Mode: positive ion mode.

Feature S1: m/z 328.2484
high [33-100%]: 155.1069 [C9H15O2+], 158.1179 [C8H16NO2+], 176.1284 [C8H18NO3+], 328.2493 [precursor]
mid [8-33%]: 95.0856 [C7H11+], 97.0650 [C6H9O+], 113.0962 [C7H13O+], 140.1071 [C8H14NO+], 237.1122, 265.1804 [C16H25O3+ (loss of C2H9NO)], 310.2382 [C18H32NO3+ (loss of H2O)]
low [0-8%]: 81.0701 [C6H9+], 85.0649 [C5H9O+], 107.0858 [C8H11+], 109.1012 [C8H13+], 123.0803 [C8H11O+], 135.1170 [C10H15+], 141.0913 [C8H13O2+], 191.1066, 251.1284, 261.1488, 279.1239, 279.1599, 293.0939, 293.1749, 311.1901
Interpretation: Composition C18H34NO4+; not identified further. Observed at 8.9 min.

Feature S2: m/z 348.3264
high [33-100%]: 91.0544 [C7H7+], 348.3264 [precursor]
mid [8-33%]: 256.2639 [C16H34NO+ (loss of C7H8)], 271.1690, 285.1852, 313.1794, 331.1899
low [0-8%]: 81.0702 [C6H9+], 83.0493 [C5H7O+], 93.0700 [C7H9+], 95.0857 [C7H11+], 105.0701 [C8H9+], 107.0858 [C8H11+], 111.0442, 119.0858 [C9H11+], 121.1012 [C9H13+], 131.0857 [C10H11+], 133.1014 [C10H13+], 143.0858 [C11H11+], 145.1014 [C11H13+], 157.1014 [C12H13+], 169.1011, 171.1169 [C13H15+], 183.1169, 185.1330 [C14H17+], 200.1435, 225.1647, 229.1227, 239.1805, 240.2690 [C16H34N+], 253.1598, 267.1746, 269.1898, 285.1493, 295.1684, 331.1539
Interpretation: Composition C23H42NO+; not identified further. Class: Benzene and substituted derivatives. Observed at 9.0 min.

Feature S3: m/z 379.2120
high [33-100%]: 93.0700 [C7H9+], 95.0857 [C7H11+], 107.0856 [C8H11+], 121.1014 [C9H13+], 137.0962 [C9H13O+], 149.0598 [C9H9O2+], 227.1072, 231.1022 [C14H15O3+], 269.1537 [C18H21O2+], 273.1122, 283.1693 [C19H23O2+ (loss of C2H8O4)], 287.1638 [C18H23O3+ (loss of C3H8O3)], 311.1649 [C20H23O3+ (loss of CH8O3)], 329.1749 [C20H25O4+ (loss of CH6O2)], 343.1908 [C21H27O4+ (loss of 2 H2O)], 361.2017 [C21H29O5+ (loss of H2O)], 379.2167
mid [8-33%]: 81.0702 [C6H9+], 95.0493 [C6H7O+], 105.0698 [C8H9+], 109.1012 [C8H13+], 119.0856 [C9H11+], 133.1012 [C10H13+], 145.1015 [C11H13+], 157.1013 [C12H13+], 161.0965 [C11H13O+], 173.0967 [C12H13O+], 177.0916 [C11H13O2+], 185.0964 [C13H13O+], 199.1121 [C14H15O+], 245.1166 [C15H17O3+], 255.1013, 287.1281, 301.1800 [C19H25O3+ (loss of C2H6O3)], 344.1949, 362.2043
Interpretation: Composition C21H31O6+; not identified further. Observed at 8.4 min.

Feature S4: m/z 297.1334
high [33-100%]: 173.0600, 189.0911 [C12H13O2+], 205.0862 [C12H13O3+ (loss of C3H8O3)], 221.1174 [C13H17O3+ (loss of C2H4O3)], 237.1124 [C13H17O4+ (loss of C2H4O2)]
mid [8-33%]: 145.0649 [C10H9O+], 161.0963 [C11H13O+], 177.0549 [C10H9O3+], 177.0910 [C11H13O2+], 188.0834 [C12H12O2+•], 206.0939, 209.0809 [C11H13O4+ (loss of C4H8O2)], 265.1073 [C14H17O5+ (loss of CH4O)]
low [0-8%]: 115.0389 [C5H7O3+], 117.0699 [C9H9+], 121.0651 [C8H9O+], 131.0857 [C10H11+], 145.1012 [C11H13+], 149.0963 [C10H13O+], 159.0808 [C11H11O+], 159.1172 [C12H15+], 187.0754 [C12H11O2+], 187.1116 [C13H15O+], 191.0701 [C11H11O3+], 191.1069 [C12H15O2+], 197.0810 [C10H13O4+], 219.1387 [C14H19O2+ (loss of CH2O4)], 233.0812 [C13H13O4+ (loss of C2H8O2)]
Interpretation: Likely formula C15H20O6 ([M+H]+, ion C15H21O6+). Observed at 8.7 min.

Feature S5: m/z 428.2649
high [33-100%]: 181.1225 [C11H17O2+]
mid [8-33%]: 95.0856 [C7H11+], 107.0857 [C8H11+], 119.0857 [C9H11+], 121.1012 [C9H13+], 125.0601 [C7H9O2+], 133.1014 [C10H13+], 163.1119 [C11H15O+], 329.1769, 347.1870, 361.2013 [C21H29O5+ (loss of CH9NO2)], 379.1707
low [0-8%]: 93.0699 [C7H9+], 95.0493 [C6H7O+], 97.0649 [C6H9O+], 105.0700 [C8H9+], 109.0651 [C7H9O+], 109.1015 [C8H13+], 123.0804 [C8H11O+], 135.0807 [C9H11O+], 143.0705 [C7H11O3+], 145.1014 [C11H13+], 149.0965 [C10H13O+], 159.1171 [C12H15+], 165.0909 [C10H13O2+], 173.0959 [C12H13O+], 187.1123 [C13H15O+], 191.1066 [C12H15O2+], 205.1225 [C13H17O2+], 283.1694 [C19H23O2+], 287.1645, 301.1447, 301.1807 [C19H25O3+], 311.1638 [C20H23O3+], 343.1905 [C21H27O4+ (loss of CH11NO3)], 379.2200
Interpretation: Likely formula C22H34O7 ([M+NH4]+, ion C22H38NO7+). Observed at 9.2 min.

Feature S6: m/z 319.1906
high [33-100%]: 259.1328 [C16H19O3+ (loss of C3H8O)], 301.1802 [C19H25O3+ (loss of H2O)], 319.1909 [precursor]
mid [8-33%]: 81.0702 [C6H9+], 93.0699 [C7H9+], 95.0855 [C7H11+], 107.0858 [C8H11+], 109.0652 [C7H9O+], 119.0858 [C9H11+], 121.1012 [C9H13+], 133.1014 [C10H13+], 145.1016 [C11H13+], 157.1013 [C12H13+], 159.1172 [C12H15+], 161.0963 [C11H13O+], 171.1176 [C13H15+], 173.0965 [C12H13O+], 175.1122 [C12H15O+], 185.0964 [C13H13O+], 185.1326 [C14H17+], 187.1116 [C13H15O+], 199.1116 [C14H15O+], 199.1482 [C15H19+], 213.1273 [C15H17O+], 227.1069, 227.1435 [C16H19O+ (loss of C3H8O3)], 241.1231 [C16H17O2+ (loss of C3H10O2)], 245.1538 [C16H21O2+ (loss of C3H6O2)], 259.1695 [C17H23O2+ (loss of C2H4O2)], 269.1540 [C18H21O2+ (loss of CH6O2)], 273.1508, 273.1838, 283.1696 [C19H23O2+ (loss of 2 H2O)], 287.1329, 287.1613, 301.1433
Interpretation: Composition C19H27O4+; not identified further. Observed at 8.6 min.

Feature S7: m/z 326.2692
high [33-100%]: 82.0654 [C5H8N+], 181.1589 [C12H21O+], 308.2587 [C19H34NO2+ (loss of H2O)]
mid [8-33%]: 80.0498 [C5H6N+], 81.0702 [C6H9+], 94.0653 [C6H8N+], 95.0857 [C7H11+], 110.0602 [C6H8NO+], 111.0442 [C6H7O2+], 112.0758 [C6H10NO+], 155.1068 [C9H15O2+], 207.1019, 277.1439, 290.2480 [C19H32NO+ (loss of 2 H2O)], 291.1592, 291.1953, 309.1695
low [0-8%]: 83.0858 [C6H11+], 93.0700 [C7H9+], 95.0493 [C6H7O+], 97.0648 [C6H9O+], 97.1012 [C7H13+], 107.0856 [C8H11+], 109.1013 [C8H13+], 119.0856 [C9H11+], 165.0911 [C10H13O2+], 231.1382, 235.1330, 245.1543, 249.1491, 259.1332, 263.1641, 273.1854, 278.2475 [C18H32NO+ (loss of CH4O2)], 309.1337, 326.2715 [precursor]
Interpretation: Composition C19H36NO3+; not identified further. Observed at 8.3 min.

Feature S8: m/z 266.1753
high [33-100%]: 225.1489 [C13H21O3+ (loss of C2H3N)], 225.1963, 234.1491 [C14H20NO2+ (loss of CH4O)], 266.1752 [precursor]
mid [8-33%]: 100.1122 [C6H14N+], 119.0857 [C9H11+], 136.0758 [C8H10NO+], 165.0914 [C10H13O2+], 189.1279 [C13H17O+ (loss of C2H7NO2)], 192.1373, 217.0863, 231.1381 [C15H19O2+ (loss of H2O + NH3)], 249.1488 [C15H21O3+ (loss of NH3)]
low [0-8%]: 83.0492 [C5H7O+], 99.0807 [C6H11O+], 105.0701 [C8H9+], 121.1011 [C9H13+], 123.0809 [C8H11O+], 147.0802 [C10H11O+], 161.1323 [C12H17+], 171.1169 [C13H15+ (loss of C2H9NO3)], 173.0962 [C12H13O+ (loss of C3H11NO2)], 176.1065 [C11H14NO+ (loss of C4H10O2)], 177.1153, 185.1323 [C14H17+ (loss of CH7NO3)], 189.0916 [C12H13O2+ (loss of C3H11NO)], 203.1435 [C14H19O+ (loss of CH5NO2)], 206.1541 [C13H20NO+ (loss of C2H4O2)], 213.1277 [C15H17O+ (loss of 2 H2O + NH3)], 248.1693
Interpretation: Composition C15H24NO3+; not identified further. Observed at 8.4 min.

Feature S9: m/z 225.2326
high [33-100%]: 100.1121 [C6H14N+]
mid [8-33%]: 83.0857 [C6H11+], 143.1180, 154.1590 [C10H20N+ (loss of C4H9N)], 225.2328 [precursor]
low [0-8%]: 165.0912
Interpretation: Composition C14H29N2+; not identified further. Observed at 8.4 min.

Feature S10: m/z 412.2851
high [33-100%]: 81.0702 [C6H9+], 93.0700 [C7H9+], 95.0856 [C7H11+], 96.0809 [C6H10N+], 107.0855 [C8H11+], 112.0758 [C6H10NO+], 119.0857 [C9H11+], 121.1011 [C9H13+], 133.1013 [C10H13+], 145.1015 [C11H13+], 159.1171 [C12H15+], 204.1017 [C12H14NO2+], 363.1809, 377.1959, 394.2747 [C26H36NO2+ (loss of H2O)]
mid [8-33%]: 91.0544 [C7H7+], 95.0492 [C6H7O+], 105.0700 [C8H9+], 109.0650 [C7H9O+], 109.1014 [C8H13+], 121.0649 [C8H9O+], 124.0758 [C7H10NO+], 131.0857 [C10H11+], 135.0804 [C9H11O+], 147.0805 [C10H11O+], 147.1168 [C11H15+], 157.1013 [C12H13+], 171.1170 [C13H15+], 188.1066 [C12H14NO+], 257.1542 [C17H21O2+], 269.1898 [C19H25O+], 283.2062 [C20H27O+], 317.1746, 345.1694, 349.2008, 395.2076
Interpretation: Composition C26H38NO3+; not identified further. Observed at 9.1 min.

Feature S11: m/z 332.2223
high [33-100%]: 120.0808 [C8H10N+], 244.2061 [C17H26N+ (loss of C3H4O3)], 286.2167 [C19H28NO+ (loss of CH2O2)]
mid [8-33%]: 91.0543 [C7H7+], 95.0856 [C7H11+], 109.1012 [C8H13+], 117.0699 [C9H9+], 123.1168 [C9H15+], 129.0699 [C10H9+], 131.0856 [C10H11+], 143.0856 [C11H11+], 145.1012 [C11H13+], 157.1013 [C12H13+], 162.0914 [C10H12NO+], 171.1169 [C13H15+], 227.1795 [C17H23+], 237.1640 [C18H21+ (loss of C2H9NO3)], 255.1744 [C18H23O+ (loss of C2H7NO2)], 314.2115 [C20H28NO2+ (loss of H2O)]
low [0-8%]: 81.0701 [C6H9+], 105.0699 [C8H9+], 272.2009 [C18H26NO+ (loss of C2H4O2)]
Interpretation: Composition C20H30NO3+; not identified further. Observed at 9.1 min.

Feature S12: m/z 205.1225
high [33-100%]: 159.1171 [C12H15+ (loss of CH2O2)], 205.1226 [precursor]
mid [8-33%]: 95.0856 [C7H11+], 105.0700 [C8H9+], 109.1015 [C8H13+ (loss of C5H4O2)], 117.0699 [C9H9+ (loss of C4H8O2)], 119.0856 [C9H11+ (loss of C4H6O2)], 121.1019 [C9H13+ (loss of C4H4O2)], 131.0857 [C10H11+ (loss of C3H6O2)], 135.1168 [C10H15+ (loss of C3H2O2)], 145.1013 [C11H13+ (loss of C2H4O2)], 149.1330 [C11H17+ (loss of C2O2)], 163.1124 [C11H15O+ (loss of C2H2O)], 177.0909 [C11H13O2+ (loss of C2H4)], 177.1277 [C12H17O+ (loss of CO)], 187.1121 [C13H15O+ (loss of H2O)]
low [0-8%]: 81.0701 [C6H9+], 91.0544 [C7H7+], 93.0701 [C7H9+], 107.0857 [C8H11+ (loss of C5H6O2)], 109.0283 [C6H5O2+ (loss of C7H12)], 121.0648 [C8H9O+ (loss of C5H8O)], 123.0439 [C7H7O2+ (loss of C6H10)], 123.1170 [C9H15+ (loss of C4H2O2)], 133.1016 [C10H13+ (loss of C3H4O2)], 135.0806 [C9H11O+ (loss of C4H6O)], 144.0937, 145.0648 [C10H9O+ (loss of C3H8O)], 147.0805 [C10H11O+ (loss of C3H6O)], 149.0236, 149.0599 [C9H9O2+ (loss of C4H8)], 149.0959 [C10H13O+ (loss of C3H4O)], 159.0804 [C11H11O+ (loss of C2H6O)], 161.0966 [C11H13O+ (loss of C2H4O)], 161.1324 [C12H17+ (loss of CO2)], 163.0759 [C10H11O2+ (loss of C3H6)]
Interpretation: Composition C13H17O2+; not identified further. Observed at 8.7 min.

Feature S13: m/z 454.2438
high [33-100%]: 81.0700 [C6H9+], 93.0700 [C7H9+], 95.0856 [C7H11+], 107.0858 [C8H11+], 109.0651 [C7H9O+], 109.1012 [C8H13+], 119.0858 [C9H11+], 121.1013 [C9H13+], 123.0812 [C8H11O+], 133.1014 [C10H13+], 135.0805 [C9H11O+], 145.1014 [C11H13+], 149.0962 [C10H13O+], 161.0962 [C11H13O+], 243.1403, 299.1646, 313.1435, 313.1806 [C20H25O3+], 327.1588 [C20H23O4+], 341.1747 [C21H25O4+], 345.1699 [C20H25O5+], 359.1855 [C21H27O5+ (loss of C2H9NO3)], 369.1678, 373.2054, 387.1779, 401.1918, 405.1932, 419.2076 [C23H31O7+ (loss of H2O + NH3)], 437.2239
mid [8-33%]: 157.1015 [C12H13+], 159.1169 [C12H15+], 171.1167 [C13H15+], 179.1059 [C11H15O2+], 187.1118 [C13H15O+], 205.1227 [C13H17O2+], 281.1539
Interpretation: Likely formula C23H32O8 ([M+NH4]+, ion C23H36NO8+). Class: Prenol lipids. Observed at 8.4 min.

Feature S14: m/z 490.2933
high [33-100%]: 104.1071 [C5H14NO+], 184.0736 [C5H15NO4P+]
mid [8-33%]: 86.0966 [C5H12N+], 91.0544 [C7H7+], 93.0701 [C7H9+], 107.0855 [C8H11+], 490.2959 [precursor]
low [0-8%]: 81.0701 [C6H9+], 95.0491 [C6H7O+], 95.0856 [C7H11+], 99.0442 [C5H7O2+], 105.0700 [C8H9+], 109.0650 [C7H9O+], 109.1013 [C8H13+], 119.0858 [C9H11+], 121.1012 [C9H13+], 123.0804 [C8H11O+], 124.9999 [C2H6O4P+], 133.1012 [C10H13+], 137.0599 [C8H9O2+], 145.1011 [C11H13+], 147.0806 [C10H11O+], 147.1170 [C11H15+], 153.0911 [C9H13O2+], 157.1012 [C12H13+], 161.0962 [C11H13O+], 163.0757 [C10H11O2+], 171.1171 [C13H15+], 177.0911 [C11H13O2+], 191.1070 [C12H15O2+], 215.1067 [C14H15O2+], 437.2316, 455.2008, 472.2836 [C24H43NO6P+ (loss of H2O)], 473.2074, 473.2600
Interpretation: Level 3: LPC 16:3 | C24H44NO7P | [M+H]+. Observed at 9.0 min.

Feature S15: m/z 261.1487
high [33-100%]: 187.1118 [C13H15O+ (loss of C3H6O2)], 261.1489 [precursor]
mid [8-33%]: 131.0857 [C10H11+], 145.1015 [C11H13+], 149.0963 [C10H13O+], 159.0807 [C11H11O+], 159.1170 [C12H15+], 161.0961 [C11H13O+], 173.0964 [C12H13O+ (loss of C4H8O2)], 173.1326 [C13H17+ (loss of C3H4O3)], 177.0914 [C11H13O2+ (loss of C5H8O)], 183.1166 [C14H15+ (loss of C2H6O3)], 201.0914 [C13H13O2+ (loss of C3H8O)], 201.1272 [C14H17O+ (loss of C2H4O2)], 215.1430 [C15H19O+ (loss of CH2O2)], 229.0876, 229.1214, 243.1382 [C16H19O2+ (loss of H2O)]
low [0-8%]: 83.0492 [C5H7O+], 93.0700 [C7H9+], 95.0493 [C6H7O+], 95.0856 [C7H11+], 105.0705 [C8H9+], 107.0856 [C8H11+], 119.0855 [C9H11+], 135.0806 [C9H11O+], 137.0960 [C9H13O+], 155.0855 [C12H11+], 155.1066 [C9H15O2+], 157.1015 [C12H13+], 169.1012 [C13H13+ (loss of C3H8O3)], 185.0955 [C13H13O+ (loss of C3H8O2)], 187.1479 [C14H19+ (loss of C2H2O3)], 197.1330 [C15H17+ (loss of CH2O2 + H2O)], 219.1374 [C14H19O2+ (loss of C2H2O)], 243.1003
Interpretation: Composition C16H21O3+; not identified further. Observed at 8.7 min.

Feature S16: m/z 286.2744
high [33-100%]: 268.2638 [C17H34NO+ (loss of H2O)]
mid [8-33%]: 81.0702 [C6H9+], 93.0701 [C7H9+], 95.0858 [C7H11+], 107.0858 [C8H11+], 109.1012 [C8H13+], 121.1011 [C9H13+], 191.1432, 219.1385, 227.2006 [C14H27O2+ (loss of C3H9N)], 237.1485, 238.2535 [C16H32N+ (loss of CH4O2)], 250.2532 [C17H32N+ (loss of 2 H2O)], 251.1654, 269.1754
low [0-8%]: 79.0547 [C6H7+], 83.0494 [C5H7O+], 83.0858 [C6H11+], 97.1012 [C7H13+], 133.1015 [C10H13+], 135.0805, 135.1169 [C10H15+], 149.0962, 149.1331 [C11H17+], 159.1169, 173.1324, 223.1696, 233.1535, 251.2001, 268.1719
Interpretation: Likely formula C17H35NO2 ([M+H]+, ion C17H36NO2+). Observed at 9.2 min.

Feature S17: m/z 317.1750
high [33-100%]: 317.1750 [precursor]
mid [8-33%]: 137.0599 [C8H9O2+], 257.1537 [C17H21O2+ (loss of C2H4O2)], 299.1644 [C19H23O3+ (loss of H2O)]
low [0-8%]: 81.0701 [C6H9+], 93.0700 [C7H9+], 105.0699 [C8H9+], 107.0857 [C8H11+], 109.0647 [C7H9O+], 119.0855 [C9H11+], 121.1012 [C9H13+], 133.1013 [C10H13+], 135.0804 [C9H11O+], 145.1014 [C11H13+], 157.1014 [C12H13+], 159.1171 [C12H15+], 161.0962 [C11H13O+], 171.1169 [C13H15+], 173.0962 [C12H13O+], 179.0706 [C10H11O3+], 183.1170 [C14H15+], 187.1121 [C13H15O+], 197.1329 [C15H17+], 201.0908 [C13H13O2+], 211.1128 [C15H15O+], 211.1484 [C16H19+], 215.1071 [C14H15O2+], 219.1155, 229.1225 [C15H17O2+ (loss of C4H8O2)], 239.1436 [C17H19O+ (loss of C2H6O3)], 243.1024 [C15H15O3+ (loss of C4H10O)], 261.1125 [C15H17O4+ (loss of C4H8)], 271.1692 [C18H23O2+ (loss of CH2O2)], 281.1539 [C19H21O2+ (loss of 2 H2O)], 285.1492 [C18H21O3+ (loss of CH4O)], 299.1990
Interpretation: Composition C19H25O4+; not identified further. Observed at 9.0 min.

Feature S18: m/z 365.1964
high [33-100%]: 107.0857 [C8H11+], 125.0963 [C8H13O+]
mid [8-33%]: 79.0546 [C6H7+], 81.0703 [C6H9+], 83.0494 [C5H7O+], 93.0700 [C7H9+], 95.0857 [C7H11+], 105.0699 [C8H9+], 109.0651 [C7H9O+], 119.0857 [C9H11+], 121.1013 [C9H13+], 123.0806 [C8H11O+], 133.1014 [C10H13+], 135.0806 [C9H11O+], 143.0859 [C11H11+], 145.1016 [C11H13+], 157.1015 [C12H13+], 159.1171 [C12H15+], 171.1172 [C13H15+], 175.1122 [C12H15O+], 199.1118 [C14H15O+], 227.1440 [C16H19O+], 247.1328 [C15H19O3+], 255.1395, 269.1538 [C18H21O2+ (loss of C2H8O4)], 273.1486 [C17H21O3+ (loss of C3H8O3)], 287.1643 [C18H23O3+ (loss of C2H6O3)], 301.1804 [C19H25O3+ (loss of CH2O2 + H2O)], 305.1748 [C18H25O4+ (loss of C2H4O2)], 315.1592 [C19H23O4+ (loss of CH6O2)], 329.1749 [C20H25O4+ (loss of 2 H2O)], 330.1786, 333.1701 [C19H25O5+ (loss of CH4O)], 347.1854 [C20H27O5+ (loss of H2O)], 348.1884, 365.1961 [precursor]
Interpretation: Composition C20H29O6+; not identified further. Observed at 8.3 min.

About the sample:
Source given for the study: Ocean Environmental Samples
MS platform: Q Exactive
Method: Q Exactive LC-MS
Title: 220420 PlumesBlooms EnvMetabOrbi
